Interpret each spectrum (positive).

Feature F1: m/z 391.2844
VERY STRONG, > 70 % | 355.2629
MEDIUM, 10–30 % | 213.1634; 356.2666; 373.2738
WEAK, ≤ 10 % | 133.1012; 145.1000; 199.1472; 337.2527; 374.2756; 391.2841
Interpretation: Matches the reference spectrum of cholic acid. Formula C24H40O5, ion [M+H-H2O]+, structure CC(CCC(=O)O)C1CCC2C3C(O)CC4CC(O)CCC4(C)C3CC(O)C12C. Alternative with the same formula: 1beta,3alpha,7alpha-Trihydroxy-5beta-cholan-24-oic Acid (CC(CCC(=O)O)C1CCC2C3C(O)CC4CC(O)CC(O)C4(C)C3CCC12C). It comes off at 4.7 min.
Assigned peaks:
m/z 391.2841 precursor
m/z 373.2738 C24H37O3+
m/z 355.2629 C24H35O2+
m/z 337.2527 C24H33O+
m/z 213.1634 C16H21+
m/z 199.1472 C15H19+
m/z 145.1000 C11H13+

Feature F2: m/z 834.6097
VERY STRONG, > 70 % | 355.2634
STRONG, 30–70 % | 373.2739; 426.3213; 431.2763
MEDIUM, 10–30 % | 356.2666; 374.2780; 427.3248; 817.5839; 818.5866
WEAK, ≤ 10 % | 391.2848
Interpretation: Composition C48H84NO10+; not identified further. Likely class: Steroids and steroid derivatives. It comes off at 4.7 min.
Assigned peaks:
m/z 818.5866 C48H82O10+•
m/z 817.5839 C48H81O10+
m/z 431.2763 C26H39O5+
m/z 426.3213 C24H44NO5+
m/z 391.2848 C24H39O4+
m/z 373.2739 C24H37O3+
m/z 355.2634 C24H35O2+

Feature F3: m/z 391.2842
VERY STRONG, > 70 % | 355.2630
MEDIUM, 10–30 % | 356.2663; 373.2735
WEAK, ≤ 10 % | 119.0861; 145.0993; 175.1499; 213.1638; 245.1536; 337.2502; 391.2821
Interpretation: Composition C24H39O4+; not identified further. It comes off at 4.7 min.
Assigned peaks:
m/z 391.2821 precursor
m/z 373.2735 C24H37O3+
m/z 355.2630 C24H35O2+
m/z 245.1536 C16H21O2+
m/z 213.1638 C16H21+

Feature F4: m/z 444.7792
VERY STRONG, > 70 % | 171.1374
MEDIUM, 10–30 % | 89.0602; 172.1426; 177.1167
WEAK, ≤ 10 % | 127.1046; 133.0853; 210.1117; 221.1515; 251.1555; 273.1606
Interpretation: Unknown. It comes off at 5.1 min.

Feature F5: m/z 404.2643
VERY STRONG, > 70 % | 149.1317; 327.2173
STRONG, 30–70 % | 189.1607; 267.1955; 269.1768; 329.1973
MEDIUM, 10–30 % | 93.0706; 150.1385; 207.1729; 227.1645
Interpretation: Composition C20H38NO7+; not identified further. It comes off at 5.2 min.
Assigned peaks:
m/z 327.2173 C18H31O5+
m/z 269.1768 C18H23NO+•
m/z 267.1955 C16H27O3+
m/z 227.1645 C13H23O3+
m/z 207.1729 C14H23O+
m/z 149.1317 C11H17+
m/z 93.0706 C7H9+

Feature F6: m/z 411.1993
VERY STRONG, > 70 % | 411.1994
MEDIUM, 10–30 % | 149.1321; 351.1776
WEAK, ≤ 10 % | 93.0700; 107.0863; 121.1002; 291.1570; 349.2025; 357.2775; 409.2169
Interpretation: Ion C19H32NaO8+, likely [M+Na]+ of C19H32O8; structure open. Likely class: Carboxylic acids and derivatives. It comes off at 5.3 min.
Assigned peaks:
m/z 411.1994 precursor
m/z 351.1776 C17H28NaO6+
m/z 291.1570 C15H24NaO4+
m/z 149.1321 C11H17+
m/z 121.1002 C9H13+
m/z 107.0863 C8H11+
m/z 93.0700 C7H9+

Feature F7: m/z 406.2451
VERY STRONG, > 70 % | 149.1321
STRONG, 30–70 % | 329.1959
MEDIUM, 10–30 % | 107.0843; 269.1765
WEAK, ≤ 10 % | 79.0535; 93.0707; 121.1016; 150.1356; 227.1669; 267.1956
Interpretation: Ion C19H36NO8+, likely [M+NH4]+ of C19H32O8; structure open. It comes off at 5.3 min.
Assigned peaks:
m/z 329.1959 C17H29O6+
m/z 269.1765 C18H23NO+•
m/z 267.1956 C16H27O3+
m/z 149.1321 C11H17+
m/z 121.1016 C9H13+
m/z 93.0707 C7H9+
m/z 79.0535 C6H7+

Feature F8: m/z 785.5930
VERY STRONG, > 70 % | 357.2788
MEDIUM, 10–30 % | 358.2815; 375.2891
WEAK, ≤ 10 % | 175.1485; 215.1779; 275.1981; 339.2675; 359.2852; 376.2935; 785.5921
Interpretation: Composition C48H81O8+; not identified further. It comes off at 5.3 min.
Assigned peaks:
m/z 785.5921 precursor
m/z 375.2891 C24H39O3+
m/z 357.2788 C24H37O2+

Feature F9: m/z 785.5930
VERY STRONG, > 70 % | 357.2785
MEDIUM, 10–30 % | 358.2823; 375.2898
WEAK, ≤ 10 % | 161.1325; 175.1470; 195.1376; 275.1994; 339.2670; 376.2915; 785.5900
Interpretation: Composition C48H81O8+; not identified further. It comes off at 5.3 min.
Assigned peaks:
m/z 785.5900 precursor
m/z 375.2898 C24H39O3+
m/z 357.2785 C24H37O2+

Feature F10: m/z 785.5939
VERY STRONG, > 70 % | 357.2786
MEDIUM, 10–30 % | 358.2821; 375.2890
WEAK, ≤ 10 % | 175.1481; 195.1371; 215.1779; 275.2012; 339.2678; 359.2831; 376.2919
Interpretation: Composition C48H81O8+; not identified further. It comes off at 5.4 min.
Assigned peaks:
m/z 375.2890 C24H39O3+
m/z 357.2786 C24H37O2+
m/z 339.2678 C24H35O+

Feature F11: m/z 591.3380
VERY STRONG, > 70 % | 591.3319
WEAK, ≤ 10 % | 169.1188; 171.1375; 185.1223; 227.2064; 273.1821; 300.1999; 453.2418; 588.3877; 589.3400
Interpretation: No annotation. It comes off at 5.4 min.

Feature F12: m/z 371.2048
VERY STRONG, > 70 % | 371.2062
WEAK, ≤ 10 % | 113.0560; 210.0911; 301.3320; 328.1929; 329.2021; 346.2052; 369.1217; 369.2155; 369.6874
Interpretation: No annotation. It comes off at 5.5 min.

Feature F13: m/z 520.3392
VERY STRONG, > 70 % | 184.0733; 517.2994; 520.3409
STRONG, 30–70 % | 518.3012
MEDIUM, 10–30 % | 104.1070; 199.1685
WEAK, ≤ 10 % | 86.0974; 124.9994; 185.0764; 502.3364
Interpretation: Lipid: LPC 18:2 (C26H50NO7P, [M+H]+). It comes off at 5.7 min.
Assigned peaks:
m/z 520.3409 precursor
m/z 199.1685 C12H23O2+
m/z 184.0733 C5H15NO4P+
m/z 124.9994 C2H6O4P+
m/z 104.1070 C5H14NO+

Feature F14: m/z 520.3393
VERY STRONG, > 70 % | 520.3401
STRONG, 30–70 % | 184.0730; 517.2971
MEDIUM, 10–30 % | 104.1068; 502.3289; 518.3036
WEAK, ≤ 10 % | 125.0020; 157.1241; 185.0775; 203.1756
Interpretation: Fragments are those of a lysophosphatidylcholine. Mass fits LPC 18:2, C26H50NO7P, as [M+H]+. Double-bond position and branching are not determined. It comes off at 5.7 min.
Assigned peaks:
m/z 520.3401 precursor
m/z 502.3289 C26H49NO6P+
m/z 184.0730 C5H15NO4P+
m/z 104.1068 C5H14NO+

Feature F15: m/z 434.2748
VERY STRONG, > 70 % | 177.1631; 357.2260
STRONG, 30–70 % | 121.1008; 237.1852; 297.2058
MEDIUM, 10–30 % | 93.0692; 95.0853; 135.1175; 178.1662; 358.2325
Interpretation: Ion C21H40NO8+, likely [M+NH4]+ of C21H36O8; structure open. It comes off at 5.7 min.
Structure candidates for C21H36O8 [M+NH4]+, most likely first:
7% [7-acetyloxy-4,4-bis(3-acetyloxypropyl)heptyl] acetate, CC(=O)OCCCC(CCCOC(C)=O)(CCCOC(C)=O)CCCOC(C)=O
5% [(2S,3S,4R)-2,3,4-triacetyloxytridecyl] acetate, CCCCCCCCCC(OC(C)=O)C(OC(C)=O)C(COC(C)=O)OC(C)=O
88% other
Assigned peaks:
m/z 357.2260 C19H33O6+
m/z 297.2058 C17H29O4+
m/z 237.1852 C15H25O2+
m/z 177.1631 C13H21+
m/z 135.1175 C10H15+
m/z 121.1008 C9H13+
m/z 95.0853 C7H11+
m/z 93.0692 C7H9+

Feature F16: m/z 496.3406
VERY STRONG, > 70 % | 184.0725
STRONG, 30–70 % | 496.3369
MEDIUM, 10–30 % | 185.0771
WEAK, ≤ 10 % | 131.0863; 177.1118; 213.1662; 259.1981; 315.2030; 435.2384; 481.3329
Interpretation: Composition C24H51NO7P+; not identified further. It comes off at 5.8 min.
Assigned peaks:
m/z 496.3369 precursor
m/z 184.0725 C5H15NO4P+

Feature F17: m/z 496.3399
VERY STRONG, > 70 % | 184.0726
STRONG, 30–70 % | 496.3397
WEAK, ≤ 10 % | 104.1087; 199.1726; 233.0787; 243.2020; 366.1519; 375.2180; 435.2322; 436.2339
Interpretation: Composition C24H51NO7P+; not identified further. Likely class: Glycerophospholipids. It comes off at 5.8 min.
Assigned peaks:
m/z 496.3397 precursor
m/z 184.0726 C5H15NO4P+

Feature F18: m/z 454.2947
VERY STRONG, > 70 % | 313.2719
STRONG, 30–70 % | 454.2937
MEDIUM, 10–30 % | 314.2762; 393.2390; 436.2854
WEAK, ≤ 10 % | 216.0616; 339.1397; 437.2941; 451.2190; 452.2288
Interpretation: Fragments are those of a lysophosphatidylethanolamine. Mass fits LPE 16:0, C21H44NO7P, as [M+H]+. Branching and the place of the chain on the backbone are not determined. It comes off at 5.8 min.
Assigned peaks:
m/z 454.2937 precursor
m/z 393.2390 C19H38O6P+
m/z 313.2719 C19H37O3+

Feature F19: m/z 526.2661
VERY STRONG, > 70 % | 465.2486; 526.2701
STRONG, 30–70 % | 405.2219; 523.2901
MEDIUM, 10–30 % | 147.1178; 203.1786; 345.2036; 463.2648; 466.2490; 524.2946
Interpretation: No confident match or formula. It comes off at 5.9 min.

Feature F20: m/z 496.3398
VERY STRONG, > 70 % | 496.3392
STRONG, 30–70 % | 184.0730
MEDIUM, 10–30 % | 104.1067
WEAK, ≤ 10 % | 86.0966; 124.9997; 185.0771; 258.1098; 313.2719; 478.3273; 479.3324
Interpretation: LPC 16:0, C24H50NO7P, [M+H]+; lysophosphatidylcholine by its class-specific fragments. It comes off at 5.9 min.
Assigned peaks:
m/z 496.3392 precursor
m/z 478.3273 C24H49NO6P+
m/z 313.2719 C19H37O3+
m/z 258.1098 C8H21NO6P+
m/z 184.0730 C5H15NO4P+
m/z 124.9997 C2H6O4P+
m/z 104.1067 C5H14NO+
m/z 86.0966 C5H12N+

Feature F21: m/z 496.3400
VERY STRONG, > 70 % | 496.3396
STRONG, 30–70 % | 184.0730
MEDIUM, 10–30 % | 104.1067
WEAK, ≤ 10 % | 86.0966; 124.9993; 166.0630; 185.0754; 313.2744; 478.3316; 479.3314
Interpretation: lysophosphatidylcholine; LPC 16:0; C24H50NO7P; [M+H]+. Branching and the place of the chain on the backbone are not determined. It comes off at 5.9 min.
Assigned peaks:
m/z 496.3396 precursor
m/z 184.0730 C5H15NO4P+
m/z 124.9993 C2H6O4P+
m/z 104.1067 C5H14NO+

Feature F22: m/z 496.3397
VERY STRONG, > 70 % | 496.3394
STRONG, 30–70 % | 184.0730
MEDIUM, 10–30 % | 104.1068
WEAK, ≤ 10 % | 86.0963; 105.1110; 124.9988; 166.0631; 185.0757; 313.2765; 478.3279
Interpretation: LPC 16:0, C24H50NO7P, [M+H]+; lysophosphatidylcholine by its class-specific fragments. Branching and the place of the chain on the backbone are not determined. It comes off at 5.9 min.
Assigned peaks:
m/z 496.3394 precursor
m/z 478.3279 C24H49NO6P+
m/z 184.0730 C5H15NO4P+
m/z 124.9988 C2H6O4P+
m/z 104.1068 C5H14NO+
m/z 86.0963 C5H12N+

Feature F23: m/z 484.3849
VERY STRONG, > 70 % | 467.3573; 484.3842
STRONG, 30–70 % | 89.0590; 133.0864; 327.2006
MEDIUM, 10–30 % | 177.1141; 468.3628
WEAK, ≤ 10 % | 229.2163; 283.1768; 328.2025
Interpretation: Composition C24H54NO8+; not identified further. It comes off at 5.9 min.
Assigned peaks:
m/z 484.3842 precursor
m/z 467.3573 C24H51O8+
m/z 327.2006 C14H31O8+
m/z 229.2163 C14H29O2+
m/z 89.0590 C4H9O2+

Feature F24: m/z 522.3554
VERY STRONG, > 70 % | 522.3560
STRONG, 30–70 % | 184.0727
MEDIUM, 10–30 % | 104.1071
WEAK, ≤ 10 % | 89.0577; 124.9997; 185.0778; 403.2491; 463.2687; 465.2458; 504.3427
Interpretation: Fragments are those of a lysophosphatidylcholine. Mass fits LPC 18:1, C26H52NO7P, as [M+H]+. It comes off at 6.0 min.
Assigned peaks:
m/z 522.3560 precursor
m/z 504.3427 C26H51NO6P+
m/z 184.0727 C5H15NO4P+
m/z 124.9997 C2H6O4P+
m/z 104.1071 C5H14NO+

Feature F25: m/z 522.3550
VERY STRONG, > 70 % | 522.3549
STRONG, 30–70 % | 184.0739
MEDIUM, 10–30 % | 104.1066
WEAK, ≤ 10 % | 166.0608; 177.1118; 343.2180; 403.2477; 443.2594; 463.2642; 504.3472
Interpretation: [M+H]+ of LPC 18:1, C26H52NO7P (rule-based lipid annotation). It comes off at 6.0 min.
Assigned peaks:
m/z 522.3549 precursor
m/z 184.0739 C5H15NO4P+
m/z 104.1066 C5H14NO+

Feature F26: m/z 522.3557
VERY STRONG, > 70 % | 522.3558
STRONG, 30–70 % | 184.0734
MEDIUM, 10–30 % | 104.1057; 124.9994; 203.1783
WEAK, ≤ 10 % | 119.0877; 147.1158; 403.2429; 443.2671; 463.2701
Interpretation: [M+H]+ of LPC 18:1, C26H52NO7P (rule-based lipid annotation). The chain is known only by its carbons and double bonds. It comes off at 6.1 min.
Assigned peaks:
m/z 522.3558 precursor
m/z 203.1783 C15H23+
m/z 184.0734 C5H15NO4P+
m/z 147.1158 C11H15+
m/z 124.9994 C2H6O4P+

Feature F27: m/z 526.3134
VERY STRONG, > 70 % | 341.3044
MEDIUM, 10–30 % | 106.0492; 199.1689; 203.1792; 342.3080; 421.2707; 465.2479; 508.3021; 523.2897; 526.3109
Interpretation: [M+H]+ of LPS 18:0, C24H48NO9P. It comes off at 6.1 min.
Assigned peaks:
m/z 526.3109 precursor
m/z 508.3021 C24H47NO8P+
m/z 421.2707 C21H42O6P+
m/z 341.3044 C21H41O3+
m/z 203.1792 C15H23+
m/z 199.1689 C12H23O2+
m/z 106.0492 C3H8NO3+

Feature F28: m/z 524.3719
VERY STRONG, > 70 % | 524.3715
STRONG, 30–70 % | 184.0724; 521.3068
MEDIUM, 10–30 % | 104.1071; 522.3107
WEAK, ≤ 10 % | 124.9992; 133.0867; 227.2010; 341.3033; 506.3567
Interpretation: Level 3: LPC 18:0 | C26H54NO7P | [M+H]+. Branching and the place of the chain on the backbone are not determined. It comes off at 6.4 min.
Assigned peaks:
m/z 524.3715 precursor
m/z 341.3033 C21H41O3+
m/z 227.2010 C14H27O2+
m/z 184.0724 C5H15NO4P+
m/z 124.9992 C2H6O4P+
m/z 104.1071 C5H14NO+

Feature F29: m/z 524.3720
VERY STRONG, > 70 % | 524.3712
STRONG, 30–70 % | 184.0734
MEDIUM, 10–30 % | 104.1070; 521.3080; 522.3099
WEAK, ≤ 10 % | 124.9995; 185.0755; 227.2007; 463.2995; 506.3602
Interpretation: [M+H]+ of LPC 18:0, C26H54NO7P (rule-based lipid annotation). The spectrum gives chain length, not branching or attachment site. It comes off at 6.5 min.
Assigned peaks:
m/z 524.3712 precursor
m/z 506.3602 C26H53NO6P+
m/z 227.2007 C14H27O2+
m/z 184.0734 C5H15NO4P+
m/z 124.9995 C2H6O4P+
m/z 104.1070 C5H14NO+

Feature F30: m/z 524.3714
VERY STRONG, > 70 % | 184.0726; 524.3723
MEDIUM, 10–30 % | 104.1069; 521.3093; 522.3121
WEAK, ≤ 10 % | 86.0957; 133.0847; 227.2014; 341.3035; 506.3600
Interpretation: lysophosphatidylcholine; LPC 18:0; C26H54NO7P; [M+H]+. Branching and the place of the chain on the backbone are not determined. It comes off at 6.5 min.
Assigned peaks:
m/z 524.3723 precursor
m/z 506.3600 C26H53NO6P+
m/z 341.3035 C21H41O3+
m/z 184.0726 C5H15NO4P+
m/z 104.1069 C5H14NO+
m/z 86.0957 C5H12N+

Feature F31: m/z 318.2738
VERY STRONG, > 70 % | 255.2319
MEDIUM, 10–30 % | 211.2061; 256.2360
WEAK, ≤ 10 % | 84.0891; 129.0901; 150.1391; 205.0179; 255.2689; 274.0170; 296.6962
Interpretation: Unassigned. It comes off at 7.0 min.

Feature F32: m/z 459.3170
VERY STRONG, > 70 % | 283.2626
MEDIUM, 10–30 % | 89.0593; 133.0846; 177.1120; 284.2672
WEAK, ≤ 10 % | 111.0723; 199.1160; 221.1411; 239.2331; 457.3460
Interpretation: Unknown. It comes off at 7.4 min.

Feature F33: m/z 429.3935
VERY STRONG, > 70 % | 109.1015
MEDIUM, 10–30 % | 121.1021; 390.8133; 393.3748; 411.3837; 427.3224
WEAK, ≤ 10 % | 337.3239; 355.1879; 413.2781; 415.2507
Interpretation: Composition C26H53O4+; not identified further. It comes off at 8.4 min.
Assigned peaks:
m/z 411.3837 C26H51O3+
m/z 109.1015 C8H13+

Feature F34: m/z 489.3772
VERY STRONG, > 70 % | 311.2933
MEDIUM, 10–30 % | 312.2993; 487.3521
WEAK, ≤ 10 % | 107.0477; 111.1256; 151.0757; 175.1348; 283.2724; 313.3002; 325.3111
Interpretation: Ion C27H53O7+, likely [M+H]+ of C27H52O7; structure open. It comes off at 8.5 min.
Structure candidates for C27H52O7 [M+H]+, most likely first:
23% CCCCCCCCCCCCCCCCCC(=O)OCCOCCOCCOCCC(=O)O
4% CCCCCCCCCCCCCCCCCC(=O)OCCOCCOCCOCC(=O)OC
73% other
Assigned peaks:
m/z 325.3111 C21H41O2+
m/z 311.2933 C20H39O2+
m/z 151.0757 C9H11O2+

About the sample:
Species: Homo sapiens
Mass spectrometer: maXis
Study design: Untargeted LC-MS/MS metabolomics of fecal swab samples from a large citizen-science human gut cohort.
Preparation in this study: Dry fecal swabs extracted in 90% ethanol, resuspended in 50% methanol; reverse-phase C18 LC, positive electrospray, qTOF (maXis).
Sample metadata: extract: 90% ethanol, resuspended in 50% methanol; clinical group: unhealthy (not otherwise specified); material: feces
Data set: AmericanGut3K dataset
Keywords: Fecal
